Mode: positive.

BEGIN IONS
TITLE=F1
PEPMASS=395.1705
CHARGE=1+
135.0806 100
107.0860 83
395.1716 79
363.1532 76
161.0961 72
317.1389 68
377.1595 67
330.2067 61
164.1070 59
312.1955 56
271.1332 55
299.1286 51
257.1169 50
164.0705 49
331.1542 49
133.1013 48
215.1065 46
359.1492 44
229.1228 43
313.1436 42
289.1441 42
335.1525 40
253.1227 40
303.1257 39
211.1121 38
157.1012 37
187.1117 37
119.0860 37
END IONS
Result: Ion C20H27O8+, likely [M+H]+ of C20H26O8; structure open. (p = 0.96). Retention 6.0 min.
Peaks:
  107.0860: C8H11+
  119.0860: C9H11+
  135.0806: C9H11O+
  157.1012: C12H13+
  161.0961: C11H13O+
  187.1117: C13H15O+
  211.1121: C15H15O+ loss of C5H12O7
  215.1065: C14H15O2+ loss of C6H12O6
  229.1228: C15H17O2+ loss of C5H10O6
  253.1227: C17H17O2+ loss of C3H10O6
  271.1332: C17H19O3+ loss of C3H8O5
  289.1441: C17H21O4+ loss of C3H6O4
  299.1286: C18H19O4+ loss of C2H8O4
  313.1436: C19H21O4+ loss of CH6O4
  317.1389: C18H21O5+ loss of C2H6O3
  331.1542: C19H23O5+ loss of CH2O2 + H2O
  359.1492: C20H23O6+ loss of 2 H2O
  395.1716: C20H27O8+ precursor

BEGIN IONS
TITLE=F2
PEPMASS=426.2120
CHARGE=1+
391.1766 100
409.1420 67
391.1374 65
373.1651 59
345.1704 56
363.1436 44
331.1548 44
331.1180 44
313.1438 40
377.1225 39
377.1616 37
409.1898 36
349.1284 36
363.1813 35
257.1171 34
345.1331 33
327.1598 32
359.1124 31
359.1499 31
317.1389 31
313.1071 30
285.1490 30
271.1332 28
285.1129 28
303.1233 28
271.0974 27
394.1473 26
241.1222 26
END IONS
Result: Ion C21H32NO8+, likely [M+NH4]+ of C21H28O8; structure open. (p = 0.97). Retention 6.0 min.
Peaks:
  285.1490: C18H21O3+ loss of C3H11NO5
  313.1438: C19H21O4+ loss of C2H11NO4
  317.1389: C18H21O5+ loss of C3H11NO3
  327.1598: C20H23O4+ loss of CH9NO4
  331.1180: C18H19O6+ loss of C3H13NO2
  331.1548: C19H23O5+ loss of C2H9NO3
  345.1704: C20H25O5+ loss of CH7NO3
  349.1284: C18H21O7+ loss of C3H11NO
  359.1499: C20H23O6+ loss of CH9NO2
  363.1813: C20H27O6+ loss of CH5NO2
  373.1651: C21H25O6+ loss of 2 H2O + NH3
  377.1616: C20H25O7+ loss of CH7NO
  391.1766: C21H27O7+ loss of H2O + NH3

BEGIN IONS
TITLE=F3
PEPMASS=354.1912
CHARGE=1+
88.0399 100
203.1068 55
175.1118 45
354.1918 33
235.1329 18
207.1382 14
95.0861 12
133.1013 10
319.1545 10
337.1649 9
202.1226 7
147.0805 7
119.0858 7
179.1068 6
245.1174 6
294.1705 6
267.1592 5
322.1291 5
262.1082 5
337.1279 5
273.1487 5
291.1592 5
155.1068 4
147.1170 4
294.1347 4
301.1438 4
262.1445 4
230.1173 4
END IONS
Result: Ion formula C18H28NO6+; adduct and structure open. (p = 1.00). Retention 6.0 min.
Peaks:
  88.0399: C3H6NO2+
  95.0861: C7H11+
  119.0858: C9H11+
  147.0805: C10H11O+
  147.1170: C11H15+
  155.1068: C9H15O2+ loss of C9H13NO4
  175.1118: C12H15O+ loss of C6H13NO5
  179.1068: C11H15O2+ loss of C7H13NO4
  202.1226: C13H16NO+ loss of C5H12O5
  203.1068: C13H15O2+ loss of C5H13NO4
  207.1382: C13H19O2+ loss of C5H9NO4
  235.1329: C14H19O3+ loss of C4H9NO3
  245.1174: C15H17O3+ loss of C3H11NO3
  267.1592: C15H23O4+ loss of C3H5NO2
  273.1487: C17H21O3+ loss of CH7NO3
  291.1592: C17H23O4+ loss of CH5NO2
  294.1347: C15H20NO5+ loss of C3H8O
  294.1705: C16H24NO4+ loss of C2H4O2
  301.1438: C18H21O4+ loss of 2 H2O + NH3
  319.1545: C18H23O5+ loss of H2O + NH3
  337.1649: C18H25O6+ loss of NH3
  354.1918: C18H28NO6+ precursor

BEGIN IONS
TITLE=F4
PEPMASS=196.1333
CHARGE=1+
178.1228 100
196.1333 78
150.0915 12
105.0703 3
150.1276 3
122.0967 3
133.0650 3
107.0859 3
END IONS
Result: Ion formula C11H18NO2+; adduct and structure open. (p = 1.00). Retention 6.0 min.
Peaks:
  150.0915: C9H12NO+ loss of C2H6O
  178.1228: C11H16NO+ loss of H2O
  196.1333: C11H18NO2+ precursor

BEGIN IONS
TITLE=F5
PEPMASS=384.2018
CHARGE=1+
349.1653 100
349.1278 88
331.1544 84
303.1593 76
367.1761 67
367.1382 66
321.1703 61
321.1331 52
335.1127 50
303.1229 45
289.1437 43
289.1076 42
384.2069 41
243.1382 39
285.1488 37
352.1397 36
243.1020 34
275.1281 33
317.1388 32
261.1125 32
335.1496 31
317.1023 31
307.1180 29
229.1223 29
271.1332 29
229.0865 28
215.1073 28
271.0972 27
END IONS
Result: Ion C19H30NO7+, likely [M+NH4]+ of C19H26O7; structure open. (p = 0.96). Retention 6.0 min.
Peaks:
  243.1382: C16H19O2+ loss of C3H11NO5
  271.0972: C16H15O4+ loss of C3H15NO3
  271.1332: C17H19O3+ loss of C2H11NO4
  275.1281: C16H19O4+ loss of C3H11NO3
  285.1488: C18H21O3+ loss of CH9NO4
  289.1076: C16H17O5+ loss of C3H13NO2
  289.1437: C17H21O4+ loss of C2H9NO3
  303.1229: C17H19O5+ loss of C2H11NO2
  303.1593: C18H23O4+ loss of CH7NO3
  307.1180: C16H19O6+ loss of C3H11NO
  317.1388: C18H21O5+ loss of CH9NO2
  321.1703: C18H25O5+ loss of CH5NO2
  331.1544: C19H23O5+ loss of 2 H2O + NH3
  335.1496: C18H23O6+ loss of CH7NO
  349.1653: C19H25O6+ loss of H2O + NH3
  367.1761: C19H27O7+ loss of NH3
  384.2069: C19H30NO7+ precursor

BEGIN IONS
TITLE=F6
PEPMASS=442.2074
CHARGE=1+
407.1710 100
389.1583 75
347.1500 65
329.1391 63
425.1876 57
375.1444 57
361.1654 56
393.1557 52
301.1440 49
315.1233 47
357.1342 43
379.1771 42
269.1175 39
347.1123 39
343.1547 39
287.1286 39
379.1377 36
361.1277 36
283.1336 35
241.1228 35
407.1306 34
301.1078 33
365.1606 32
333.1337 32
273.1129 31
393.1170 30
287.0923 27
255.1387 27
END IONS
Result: Ion C21H32NO9+, likely [M+NH4]+ of C21H28O9; structure open. (p = 0.97). Retention 6.0 min.
Peaks:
  241.1228: C16H17O2+
  283.1336: C18H19O3+ loss of C3H13NO6
  301.1440: C18H21O4+ loss of C3H11NO5
  315.1233: C18H19O5+ loss of C3H13NO4
  329.1391: C19H21O5+ loss of C2H11NO4
  333.1337: C18H21O6+ loss of C3H11NO3
  343.1547: C20H23O5+ loss of CH9NO4
  347.1500: C19H23O6+ loss of C2H9NO3
  357.1342: C20H21O6+ loss of CH11NO3
  361.1654: C20H25O6+ loss of CH7NO3
  365.1606: C19H25O7+ loss of C2H7NO2
  375.1444: C20H23O7+ loss of CH9NO2
  379.1771: C20H27O7+ loss of CH5NO2
  393.1557: C20H25O8+ loss of CH7NO
  407.1710: C21H27O8+ loss of H2O + NH3

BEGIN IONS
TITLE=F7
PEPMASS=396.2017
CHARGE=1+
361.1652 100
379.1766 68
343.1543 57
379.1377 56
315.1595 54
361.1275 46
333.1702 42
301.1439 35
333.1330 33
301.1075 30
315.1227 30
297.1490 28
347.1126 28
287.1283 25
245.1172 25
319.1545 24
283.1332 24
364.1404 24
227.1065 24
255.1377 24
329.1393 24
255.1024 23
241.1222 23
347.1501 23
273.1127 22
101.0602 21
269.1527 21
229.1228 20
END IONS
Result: Ion C20H30NO7+, likely [M+NH4]+ of C20H26O7; structure open. (p = 0.94). Retention 6.1 min.
Peaks:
  101.0602: C5H9O2+
  229.1228: C15H17O2+ loss of C5H13NO5
  245.1172: C15H17O3+ loss of C5H13NO4
  283.1332: C18H19O3+ loss of C2H11NO4
  287.1283: C17H19O4+ loss of C3H11NO3
  297.1490: C19H21O3+ loss of CH9NO4
  301.1075: C17H17O5+ loss of C3H13NO2
  301.1439: C18H21O4+ loss of C2H9NO3
  315.1595: C19H23O4+ loss of CH7NO3
  319.1545: C18H23O5+ loss of C2H7NO2
  329.1393: C19H21O5+ loss of CH9NO2
  333.1702: C19H25O5+ loss of CH5NO2
  343.1543: C20H23O5+ loss of 2 H2O + NH3
  347.1501: C19H23O6+ loss of CH7NO
  361.1652: C20H25O6+ loss of H2O + NH3
  379.1766: C20H27O7+ loss of NH3

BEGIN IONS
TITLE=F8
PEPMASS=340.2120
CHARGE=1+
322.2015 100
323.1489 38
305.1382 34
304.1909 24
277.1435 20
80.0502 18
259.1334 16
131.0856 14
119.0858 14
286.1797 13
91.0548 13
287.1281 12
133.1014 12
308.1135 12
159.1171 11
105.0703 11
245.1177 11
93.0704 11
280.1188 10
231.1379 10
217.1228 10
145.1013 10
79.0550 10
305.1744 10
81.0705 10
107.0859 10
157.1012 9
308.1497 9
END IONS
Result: Ion formula C18H30NO5+; adduct and structure open. (p = 0.99). Retention 6.1 min.
Peaks:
  79.0550: C6H7+
  80.0502: C5H6N+
  81.0705: C6H9+
  91.0548: C7H7+
  93.0704: C7H9+
  105.0703: C8H9+
  107.0859: C8H11+
  119.0858: C9H11+
  131.0856: C10H11+
  157.1012: C12H13+ loss of C6H17NO5
  159.1171: C12H15+ loss of C6H15NO5
  231.1379: C15H19O2+ loss of C3H11NO3
  245.1177: C15H17O3+ loss of C3H13NO2
  259.1334: C16H19O3+ loss of C2H11NO2
  277.1435: C16H21O4+ loss of C2H9NO
  304.1909: C18H26NO3+ loss of 2 H2O
  322.2015: C18H28NO4+ loss of H2O

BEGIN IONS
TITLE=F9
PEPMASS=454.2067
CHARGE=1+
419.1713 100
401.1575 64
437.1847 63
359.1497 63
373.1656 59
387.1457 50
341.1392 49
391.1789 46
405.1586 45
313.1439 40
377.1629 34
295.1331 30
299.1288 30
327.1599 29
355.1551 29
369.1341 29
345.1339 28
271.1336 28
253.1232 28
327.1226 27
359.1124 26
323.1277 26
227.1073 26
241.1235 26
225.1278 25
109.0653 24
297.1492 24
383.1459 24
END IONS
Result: Ion C22H32NO9+, likely [M+NH4]+ of C22H28O9; structure open. (p = 0.96). Retention 6.1 min.
Peaks:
  109.0653: C7H9O+
  225.1278: C16H17O+
  227.1073: C15H15O2+
  241.1235: C16H17O2+
  271.1336: C17H19O3+ loss of C5H13NO6
  295.1331: C19H19O3+ loss of C3H13NO6
  297.1492: C19H21O3+ loss of C3H11NO6
  313.1439: C19H21O4+ loss of C3H11NO5
  327.1599: C20H23O4+ loss of C2H9NO5
  341.1392: C20H21O5+ loss of C2H11NO4
  345.1339: C19H21O6+ loss of C3H11NO3
  355.1551: C21H23O5+ loss of CH9NO4
  359.1497: C20H23O6+ loss of C2H9NO3
  369.1341: C21H21O6+ loss of CH11NO3
  373.1656: C21H25O6+ loss of CH7NO3
  387.1457: C21H23O7+ loss of CH9NO2
  419.1713: C22H27O8+ loss of H2O + NH3

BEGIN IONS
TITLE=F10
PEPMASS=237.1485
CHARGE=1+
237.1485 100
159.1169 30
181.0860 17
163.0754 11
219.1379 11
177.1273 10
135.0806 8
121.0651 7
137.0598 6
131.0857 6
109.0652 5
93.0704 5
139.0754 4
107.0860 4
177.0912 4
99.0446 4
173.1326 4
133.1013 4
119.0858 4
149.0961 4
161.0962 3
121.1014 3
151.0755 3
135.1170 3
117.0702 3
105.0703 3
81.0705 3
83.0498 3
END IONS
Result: Ion C14H21O3+, likely [M+H]+ of C14H20O3; structure open. (p = 0.90). Retention 6.1 min.
Peaks:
  81.0705: C6H9+ loss of C8H12O3
  83.0498: C5H7O+ loss of C9H14O2
  93.0704: C7H9+ loss of C7H12O3
  99.0446: C5H7O2+ loss of C9H14O
  105.0703: C8H9+ loss of C6H12O3
  107.0860: C8H11+ loss of C6H10O3
  109.0652: C7H9O+ loss of C7H12O2
  117.0702: C9H9+ loss of C5H12O3
  119.0858: C9H11+ loss of C5H10O3
  121.0651: C8H9O+ loss of C6H12O2
  121.1014: C9H13+ loss of C5H8O3
  131.0857: C10H11+ loss of C4H10O3
  135.0806: C9H11O+ loss of C5H10O2
  135.1170: C10H15+ loss of C4H6O3
  137.0598: C8H9O2+ loss of C6H12O
  139.0754: C8H11O2+ loss of C6H10O
  149.0961: C10H13O+ loss of C4H8O2
  151.0755: C9H11O2+ loss of C5H10O
  159.1169: C12H15+ loss of C2H6O3
  161.0962: C11H13O+ loss of C3H8O2
  163.0754: C10H11O2+ loss of C4H10O
  173.1326: C13H17+ loss of CH2O2 + H2O
  177.0912: C11H13O2+ loss of C3H8O
  177.1273: C12H17O+ loss of C2H4O2
  181.0860: C10H13O3+ loss of C4H8
  219.1379: C14H19O2+ loss of H2O
  237.1485: C14H21O3+ precursor

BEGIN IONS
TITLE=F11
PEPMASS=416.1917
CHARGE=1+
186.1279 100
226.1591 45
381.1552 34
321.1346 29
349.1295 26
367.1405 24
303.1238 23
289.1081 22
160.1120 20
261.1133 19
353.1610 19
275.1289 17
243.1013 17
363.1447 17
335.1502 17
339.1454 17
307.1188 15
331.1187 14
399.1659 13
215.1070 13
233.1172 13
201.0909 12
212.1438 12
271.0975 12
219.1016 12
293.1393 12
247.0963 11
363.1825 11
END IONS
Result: Ion formula C19H30NO9+; adduct and structure open. (p = 0.91). Retention 6.2 min.
Peaks:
  160.1120: C11H14N+
  186.1279: C13H16N+
  201.0909: C13H13O2+
  212.1438: C15H18N+
  215.1070: C14H15O2+
  219.1016: C13H15O3+ loss of C6H15NO6
  226.1591: C16H20N+ loss of C3H10O9
  233.1172: C14H17O3+ loss of C5H13NO6
  271.0975: C16H15O4+ loss of C3H15NO5
  275.1289: C16H19O4+ loss of C3H11NO5
  289.1081: C16H17O5+ loss of C3H13NO4
  293.1393: C16H21O5+ loss of C3H9NO4
  303.1238: C17H19O5+ loss of C2H11NO4
  307.1188: C16H19O6+ loss of C3H11NO3
  321.1346: C17H21O6+ loss of C2H9NO3
  331.1187: C18H19O6+ loss of CH11NO3
  335.1502: C18H23O6+ loss of CH7NO3
  339.1454: C17H23O7+ loss of C2H7NO2
  349.1295: C18H21O7+ loss of CH9NO2
  353.1610: C18H25O7+ loss of CH5NO2
  363.1447: C19H23O7+ loss of 2 H2O + NH3
  367.1405: C18H23O8+ loss of CH7NO
  381.1552: C19H25O8+ loss of H2O + NH3
  399.1659: C19H27O9+ loss of NH3

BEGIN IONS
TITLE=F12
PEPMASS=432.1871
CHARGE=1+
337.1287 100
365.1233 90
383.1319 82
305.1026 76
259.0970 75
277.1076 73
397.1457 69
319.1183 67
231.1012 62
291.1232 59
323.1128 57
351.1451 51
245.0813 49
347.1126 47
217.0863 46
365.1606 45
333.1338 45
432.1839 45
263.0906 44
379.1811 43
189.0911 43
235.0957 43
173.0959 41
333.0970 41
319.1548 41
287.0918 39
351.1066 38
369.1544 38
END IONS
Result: Ion C19H30NO10+, likely [M+NH4]+ of C19H26O10; structure open. (p = 0.94). Retention 6.2 min.
Peaks:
  173.0959: C12H13O+
  189.0911: C12H13O2+
  217.0863: C13H13O3+
  287.0918: C16H15O5+ loss of C3H15NO5
  291.1232: C16H19O5+ loss of C3H11NO5
  305.1026: C16H17O6+ loss of C3H13NO4
  319.1183: C17H19O6+ loss of C2H11NO4
  319.1548: C18H23O5+ loss of CH7NO5
  323.1128: C16H19O7+ loss of C3H11NO3
  333.1338: C18H21O6+ loss of CH9NO4
  337.1287: C17H21O7+ loss of C2H9NO3
  351.1451: C18H23O7+ loss of CH7NO3
  365.1233: C18H21O8+ loss of CH9NO2
  432.1839: C19H30NO10+ precursor

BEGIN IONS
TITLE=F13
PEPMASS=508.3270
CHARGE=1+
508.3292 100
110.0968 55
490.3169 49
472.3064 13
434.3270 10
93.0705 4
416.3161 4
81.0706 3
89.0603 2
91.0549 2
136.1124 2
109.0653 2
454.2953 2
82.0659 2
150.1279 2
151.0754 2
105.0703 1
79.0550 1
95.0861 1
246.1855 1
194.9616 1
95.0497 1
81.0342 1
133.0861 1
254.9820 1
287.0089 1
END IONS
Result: Ion formula C28H46NO7+; adduct and structure open. (p = 1.00). Retention 6.3 min.
Peaks:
  81.0706: C6H9+
  93.0705: C7H9+
  110.0968: C7H12N+
  416.3161: C26H42NO3+ loss of C2H4O4
  434.3270: C26H44NO4+ loss of C2H2O3
  472.3064: C28H42NO5+ loss of 2 H2O
  490.3169: C28H44NO6+ loss of H2O
  508.3292: C28H46NO7+ precursor

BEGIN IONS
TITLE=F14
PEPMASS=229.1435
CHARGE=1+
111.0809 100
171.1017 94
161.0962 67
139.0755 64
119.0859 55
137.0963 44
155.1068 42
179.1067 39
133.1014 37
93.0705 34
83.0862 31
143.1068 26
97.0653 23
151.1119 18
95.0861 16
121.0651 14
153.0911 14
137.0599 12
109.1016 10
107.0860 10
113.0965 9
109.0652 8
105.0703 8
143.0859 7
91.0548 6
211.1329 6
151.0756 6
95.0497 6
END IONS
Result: Ion C12H21O4+, likely [M+H]+ of C12H20O4; structure open. (p = 0.90). Retention 6.3 min.
Peaks:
  83.0862: C6H11+ loss of C6H10O4
  91.0548: C7H7+ loss of C5H14O4
  93.0705: C7H9+ loss of C5H12O4
  95.0497: C6H7O+ loss of C6H14O3
  95.0861: C7H11+ loss of C5H10O4
  97.0653: C6H9O+ loss of C6H12O3
  105.0703: C8H9+ loss of C4H12O4
  107.0860: C8H11+ loss of C4H10O4
  109.0652: C7H9O+ loss of C5H12O3
  109.1016: C8H13+ loss of C4H8O4
  111.0809: C7H11O+ loss of C5H10O3
  113.0965: C7H13O+ loss of C5H8O3
  119.0859: C9H11+ loss of C3H10O4
  121.0651: C8H9O+ loss of C4H12O3
  137.0963: C9H13O+ loss of C3H8O3
  139.0755: C8H11O2+ loss of C4H10O2
  143.0859: C11H11+ loss of CH10O4
  143.1068: C8H15O2+ loss of C4H6O2
  151.0756: C9H11O2+ loss of C3H10O2
  151.1119: C10H15O+ loss of C2H6O3
  153.0911: C9H13O2+ loss of C3H8O2
  155.1068: C9H15O2+ loss of C3H6O2
  161.0962: C11H13O+ loss of CH8O3
  171.1017: C9H15O3+ loss of C3H6O
  179.1067: C11H15O2+ loss of CH6O2
  211.1329: C12H19O3+ loss of H2O

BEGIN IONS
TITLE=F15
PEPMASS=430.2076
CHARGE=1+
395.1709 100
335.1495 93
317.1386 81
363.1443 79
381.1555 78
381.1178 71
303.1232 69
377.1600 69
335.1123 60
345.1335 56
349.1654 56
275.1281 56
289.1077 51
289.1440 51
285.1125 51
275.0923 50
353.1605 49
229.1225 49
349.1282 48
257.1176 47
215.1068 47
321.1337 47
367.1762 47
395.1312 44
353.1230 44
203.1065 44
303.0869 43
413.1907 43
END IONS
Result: Ion C20H32NO9+, likely [M+NH4]+ of C20H28O9; structure open. (p = 0.98). Retention 6.3 min.
Peaks:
  203.1065: C13H15O2+
  215.1068: C14H15O2+
  229.1225: C15H17O2+
  285.1125: C17H17O4+ loss of C3H15NO5
  289.1440: C17H21O4+ loss of C3H11NO5
  303.1232: C17H19O5+ loss of C3H13NO4
  317.1386: C18H21O5+ loss of C2H11NO4
  321.1337: C17H21O6+ loss of C3H11NO3
  335.1495: C18H23O6+ loss of C2H9NO3
  345.1335: C19H21O6+ loss of CH11NO3
  349.1654: C19H25O6+ loss of CH7NO3
  353.1605: C18H25O7+ loss of C2H7NO2
  363.1443: C19H23O7+ loss of CH9NO2
  367.1762: C19H27O7+ loss of CH5NO2
  377.1600: C20H25O7+ loss of 2 H2O + NH3
  381.1555: C19H25O8+ loss of CH7NO
  395.1709: C20H27O8+ loss of H2O + NH3

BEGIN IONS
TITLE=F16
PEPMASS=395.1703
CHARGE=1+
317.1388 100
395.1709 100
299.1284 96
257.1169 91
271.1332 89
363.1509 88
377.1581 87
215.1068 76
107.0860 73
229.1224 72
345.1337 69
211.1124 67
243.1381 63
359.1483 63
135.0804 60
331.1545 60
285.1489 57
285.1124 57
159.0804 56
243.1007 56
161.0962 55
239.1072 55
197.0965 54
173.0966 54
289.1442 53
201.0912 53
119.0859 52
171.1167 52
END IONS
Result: Ion C20H27O8+, likely [M+H]+ of C20H26O8; structure open. (p = 0.95). Retention 6.3 min.
Peaks:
  107.0860: C8H11+
  119.0859: C9H11+
  135.0804: C9H11O+
  159.0804: C11H11O+
  161.0962: C11H13O+
  171.1167: C13H15+
  173.0966: C12H13O+
  197.0965: C14H13O+ loss of C6H14O7
  201.0912: C13H13O2+ loss of C7H14O6
  211.1124: C15H15O+ loss of C5H12O7
  215.1068: C14H15O2+ loss of C6H12O6
  229.1224: C15H17O2+ loss of C5H10O6
  243.1381: C16H19O2+ loss of C4H8O6
  271.1332: C17H19O3+ loss of C3H8O5
  285.1124: C17H17O4+ loss of C3H10O4
  285.1489: C18H21O3+ loss of C2H6O5
  289.1442: C17H21O4+ loss of C3H6O4
  299.1284: C18H19O4+ loss of C2H8O4
  317.1388: C18H21O5+ loss of C2H6O3
  331.1545: C19H23O5+ loss of CH2O2 + H2O
  345.1337: C19H21O6+ loss of CH6O2
  395.1709: C20H27O8+ precursor

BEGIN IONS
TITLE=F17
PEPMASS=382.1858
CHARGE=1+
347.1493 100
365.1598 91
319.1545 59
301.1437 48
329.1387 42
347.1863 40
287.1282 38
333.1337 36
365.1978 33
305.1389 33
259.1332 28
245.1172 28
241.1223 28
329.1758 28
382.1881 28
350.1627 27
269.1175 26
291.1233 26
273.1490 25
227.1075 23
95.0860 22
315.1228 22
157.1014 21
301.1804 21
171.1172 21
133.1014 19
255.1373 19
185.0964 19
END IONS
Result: Ion C19H28NO7+, likely [M+NH4]+ of C19H24O7; structure open. (p = 0.96). Retention 6.3 min.
Peaks:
  95.0860: C7H11+
  157.1014: C12H13+
  171.1172: C13H15+
  185.0964: C13H13O+ loss of C6H15NO6
  241.1223: C16H17O2+ loss of C3H11NO5
  245.1172: C15H17O3+ loss of C4H11NO4
  259.1332: C16H19O3+ loss of C3H9NO4
  269.1175: C17H17O3+ loss of C2H11NO4
  273.1490: C17H21O3+ loss of C2H7NO4
  287.1282: C17H19O4+ loss of C2H9NO3
  291.1233: C16H19O5+ loss of C3H9NO2
  301.1437: C18H21O4+ loss of CH7NO3
  305.1389: C17H21O5+ loss of C2H7NO2
  315.1228: C18H19O5+ loss of CH9NO2
  319.1545: C18H23O5+ loss of CH5NO2
  329.1387: C19H21O5+ loss of 2 H2O + NH3
  333.1337: C18H21O6+ loss of CH7NO
  347.1493: C19H23O6+ loss of H2O + NH3
  365.1598: C19H25O7+ loss of NH3
  382.1881: C19H28NO7+ precursor

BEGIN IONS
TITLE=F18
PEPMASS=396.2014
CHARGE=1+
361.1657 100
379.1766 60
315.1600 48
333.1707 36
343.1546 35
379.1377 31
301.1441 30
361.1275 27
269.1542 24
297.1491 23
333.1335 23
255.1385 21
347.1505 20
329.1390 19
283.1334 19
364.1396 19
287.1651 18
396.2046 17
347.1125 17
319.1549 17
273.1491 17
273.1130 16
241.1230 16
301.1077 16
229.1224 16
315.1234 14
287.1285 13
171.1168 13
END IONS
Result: Ion C20H30NO7+, likely [M+NH4]+ of C20H26O7; structure open. (p = 0.96). Retention 6.4 min.
Peaks:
  171.1168: C13H15+
  229.1224: C15H17O2+ loss of C5H13NO5
  255.1385: C17H19O2+ loss of C3H11NO5
  269.1542: C18H21O2+ loss of C2H9NO5
  273.1491: C17H21O3+ loss of C3H9NO4
  283.1334: C18H19O3+ loss of C2H11NO4
  287.1285: C17H19O4+ loss of C3H11NO3
  287.1651: C18H23O3+ loss of C2H7NO4
  297.1491: C19H21O3+ loss of CH9NO4
  301.1077: C17H17O5+ loss of C3H13NO2
  301.1441: C18H21O4+ loss of C2H9NO3
  315.1234: C18H19O5+ loss of C2H11NO2
  315.1600: C19H23O4+ loss of CH7NO3
  319.1549: C18H23O5+ loss of C2H7NO2
  329.1390: C19H21O5+ loss of CH9NO2
  333.1335: C18H21O6+ loss of C2H9NO
  333.1707: C19H25O5+ loss of CH5NO2
  343.1546: C20H23O5+ loss of 2 H2O + NH3
  347.1505: C19H23O6+ loss of CH7NO
  361.1657: C20H25O6+ loss of H2O + NH3
  379.1766: C20H27O7+ loss of NH3
  396.2046: C20H30NO7+ precursor

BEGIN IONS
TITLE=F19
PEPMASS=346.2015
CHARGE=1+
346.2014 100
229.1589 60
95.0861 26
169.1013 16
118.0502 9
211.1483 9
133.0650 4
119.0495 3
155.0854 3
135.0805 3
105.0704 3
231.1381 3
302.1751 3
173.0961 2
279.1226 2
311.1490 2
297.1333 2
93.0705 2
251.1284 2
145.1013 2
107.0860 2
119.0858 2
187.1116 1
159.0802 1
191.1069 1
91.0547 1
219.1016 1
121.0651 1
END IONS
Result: Ion formula C20H28NO4+; adduct and structure open. (p = 0.99). Retention 6.5 min.
Peaks:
  95.0861: C7H11+
  105.0704: C8H9+
  118.0502: C4H8NO3+
  119.0495: C8H7O+
  133.0650: C9H9O+
  135.0805: C9H11O+
  155.0854: C12H11+ loss of C8H17NO4
  169.1013: C13H13+ loss of C7H15NO4
  211.1483: C16H19+ loss of C4H9NO4
  229.1589: C16H21O+ loss of C4H7NO3
  231.1381: C15H19O2+ loss of C5H9NO2
  302.1751: C18H24NO3+ loss of C2H4O
  346.2014: C20H28NO4+ precursor

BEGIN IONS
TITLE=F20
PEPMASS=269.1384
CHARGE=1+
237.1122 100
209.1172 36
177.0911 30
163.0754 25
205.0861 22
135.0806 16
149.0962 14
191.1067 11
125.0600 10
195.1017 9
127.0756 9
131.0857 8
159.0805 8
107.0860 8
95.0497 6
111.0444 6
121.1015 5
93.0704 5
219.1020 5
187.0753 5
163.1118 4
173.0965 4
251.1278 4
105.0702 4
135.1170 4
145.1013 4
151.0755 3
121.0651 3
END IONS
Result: Ion C14H21O5+, likely [M+H]+ of C14H20O5; structure open. (p = 0.96). Retention 6.5 min.
Peaks:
  93.0704: C7H9+ loss of C7H12O5
  95.0497: C6H7O+ loss of C8H14O4
  107.0860: C8H11+ loss of C6H10O5
  111.0444: C6H7O2+ loss of C8H14O3
  121.1015: C9H13+ loss of C5H8O5
  125.0600: C7H9O2+ loss of C7H12O3
  127.0756: C7H11O2+ loss of C7H10O3
  131.0857: C10H11+ loss of C4H10O5
  135.0806: C9H11O+ loss of C5H10O4
  149.0962: C10H13O+ loss of C4H8O4
  159.0805: C11H11O+ loss of C3H10O4
  163.0754: C10H11O2+ loss of C4H10O3
  163.1118: C11H15O+ loss of C3H6O4
  173.0965: C12H13O+ loss of C2H8O4
  177.0911: C11H13O2+ loss of C3H8O3
  187.0753: C12H11O2+ loss of C2H10O3
  191.1067: C12H15O2+ loss of C2H6O3
  195.1017: C11H15O3+ loss of C3H6O2
  205.0861: C12H13O3+ loss of C2H8O2
  209.1172: C12H17O3+ loss of C2H4O2
  219.1020: C13H15O3+ loss of CH6O2
  237.1122: C13H17O4+ loss of CH4O
  251.1278: C14H19O4+ loss of H2O

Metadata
Source given for the study: environmental samples
Instrument: Q Exactive
Preparation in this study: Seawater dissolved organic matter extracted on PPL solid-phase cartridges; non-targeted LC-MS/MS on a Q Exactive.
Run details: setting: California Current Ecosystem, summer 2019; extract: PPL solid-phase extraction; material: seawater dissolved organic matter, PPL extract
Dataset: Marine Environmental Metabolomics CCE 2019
